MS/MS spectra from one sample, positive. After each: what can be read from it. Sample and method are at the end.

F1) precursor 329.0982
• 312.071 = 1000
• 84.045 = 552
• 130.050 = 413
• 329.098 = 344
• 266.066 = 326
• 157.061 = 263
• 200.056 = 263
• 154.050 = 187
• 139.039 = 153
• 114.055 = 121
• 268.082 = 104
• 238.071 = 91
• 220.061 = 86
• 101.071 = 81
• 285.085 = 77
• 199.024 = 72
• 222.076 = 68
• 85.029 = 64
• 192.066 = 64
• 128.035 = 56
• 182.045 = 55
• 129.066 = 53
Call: C13H17N2O8+; most likely C13H16N2O8 as [M+H]+. No structure assigned. (p = 0.98). RT = 932 s.
Fragment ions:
- 84.045 C4H6NO+
- 85.029 C4H5O2+
- 101.071 C4H9N2O+
- 114.055 C5H8NO2+
- 128.035 C5H6NO3+
- 129.066 C5H9N2O2+
- 130.050 C5H8NO3+ (C8H9NO5 lost)
- 139.039 C7H7O3+ (C6H10N2O5 lost)
- 154.050 C7H8NO3+ (C6H9NO5 lost)
- 157.061 C6H9N2O3+ (C7H8O5 lost)
- 182.045 C8H8NO4+ (C5H9NO4 lost)
- 192.066 C10H10NO3+ (C3H7NO5 lost)
- 199.024 C8H7O6+ (C5H10N2O2 lost)
- 200.056 C8H10NO5+ (C5H7NO3 lost)
- 220.061 C11H10NO4+ (C2H7NO4 lost)
- 222.076 C11H12NO4+ (C2H5NO4 lost)
- 238.071 C11H12NO5+ (C2H5NO3 lost)
- 266.066 C12H12NO6+ (CH5NO2 lost)
- 268.082 C12H14NO6+ (CH3NO2 lost)
- 312.071 C13H14NO8+ (NH3 lost)
- 329.098 precursor

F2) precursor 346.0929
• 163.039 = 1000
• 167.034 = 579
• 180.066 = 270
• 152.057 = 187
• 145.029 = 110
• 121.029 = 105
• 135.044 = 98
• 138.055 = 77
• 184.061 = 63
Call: C17H16NO7+; most likely C17H15NO7 as [M+H]+. No structure assigned. (p = 0.96). RT = 938 s.
Ranked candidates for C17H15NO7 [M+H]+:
- O=C(C=Cc1ccc(O)c(O)c1)NC(C(=O)O)c1ccc(O)c(O)c1 (in silico) (18%)
- something else (82%)
Fragment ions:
- 121.029 C7H5O2+
- 135.044 C8H7O2+
- 138.055 C7H8NO2+
- 145.029 C9H5O2+
- 163.039 C9H7O3+ (C8H9NO4 lost)
- 167.034 C8H7O4+ (C9H9NO3 lost)
- 180.066 C9H10NO3+ (C8H6O4 lost)
- 184.061 C8H10NO4+ (C9H6O3 lost)

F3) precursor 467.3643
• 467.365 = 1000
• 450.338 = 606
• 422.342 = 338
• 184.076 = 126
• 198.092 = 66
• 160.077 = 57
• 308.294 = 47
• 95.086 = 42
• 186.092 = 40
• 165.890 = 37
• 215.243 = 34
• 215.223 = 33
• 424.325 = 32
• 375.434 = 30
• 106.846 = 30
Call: Composition C30H47N2O2+; not identified further. (p = 1.00). RT = 868 s.
Fragment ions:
- 95.086 C7H11+
- 160.077 C10H10NO+
- 184.076 C12H10NO+
- 186.092 C12H12NO+
- 198.092 C13H12NO+
- 308.294 C20H38NO+ (C10H9NO lost)
- 422.342 C29H44NO+ (CH3NO lost)
- 450.338 C30H44NO2+ (NH3 lost)
- 467.365 precursor

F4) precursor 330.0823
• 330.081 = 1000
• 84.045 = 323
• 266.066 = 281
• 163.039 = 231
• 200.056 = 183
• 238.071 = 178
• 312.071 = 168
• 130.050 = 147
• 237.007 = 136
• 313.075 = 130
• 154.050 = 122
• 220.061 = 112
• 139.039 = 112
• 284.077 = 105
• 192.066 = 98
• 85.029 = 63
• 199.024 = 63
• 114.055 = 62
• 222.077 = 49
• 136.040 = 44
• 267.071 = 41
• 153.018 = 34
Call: Composition C13H16NO9+; not identified further. (p = 1.00). RT = 934 s.
Fragment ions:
- 84.045 C4H6NO+
- 85.029 C4H5O2+
- 114.055 C5H8NO2+
- 130.050 C5H8NO3+
- 136.040 C7H6NO2+ (C6H10O7 lost)
- 139.039 C7H7O3+ (C6H9NO6 lost)
- 153.018 C7H5O4+ (C6H11NO5 lost)
- 154.050 C7H8NO3+ (C6H8O6 lost)
- 163.039 C9H7O3+ (C4H9NO6 lost)
- 192.066 C10H10NO3+ (C3H6O6 lost)
- 199.024 C8H7O6+ (C5H9NO3 lost)
- 200.056 C8H10NO5+ (C5H6O4 lost)
- 220.061 C11H10NO4+ (C2H6O5 lost)
- 222.077 C11H12NO4+ (C2H4O5 lost)
- 238.071 C11H12NO5+ (C2H4O4 lost)
- 266.066 C12H12NO6+ (CH2O2 + H2O lost)
- 284.077 C12H14NO7+ (CH2O2 lost)
- 312.071 C13H14NO8+ (H2O lost)
- 330.081 precursor

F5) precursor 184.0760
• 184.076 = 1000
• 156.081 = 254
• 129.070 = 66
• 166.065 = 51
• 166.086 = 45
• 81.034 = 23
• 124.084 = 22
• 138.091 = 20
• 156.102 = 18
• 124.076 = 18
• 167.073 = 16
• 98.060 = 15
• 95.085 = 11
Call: Composition C12H10NO+; not identified further. (p = 0.99). RT = 855 s.
Fragment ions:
- 81.034 C5H5O+ (C7H5N lost)
- 129.070 C10H9+ (C2HNO lost)
- 156.081 C11H10N+ (CO lost)
- 166.065 C12H8N+ (H2O lost)
- 184.076 precursor

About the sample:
Species: Solanum lycopersicum
MS platform: Q Exactive
Preparation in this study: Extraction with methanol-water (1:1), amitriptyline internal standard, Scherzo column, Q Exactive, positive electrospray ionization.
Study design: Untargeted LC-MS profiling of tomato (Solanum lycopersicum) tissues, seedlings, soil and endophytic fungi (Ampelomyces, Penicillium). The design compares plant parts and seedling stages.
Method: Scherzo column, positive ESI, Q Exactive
Material: Endocarp
Extract: methanol-water (1:1)
Dataset: Tomato Endophyte Positive Mode
Tags: Tomato, Endophyte
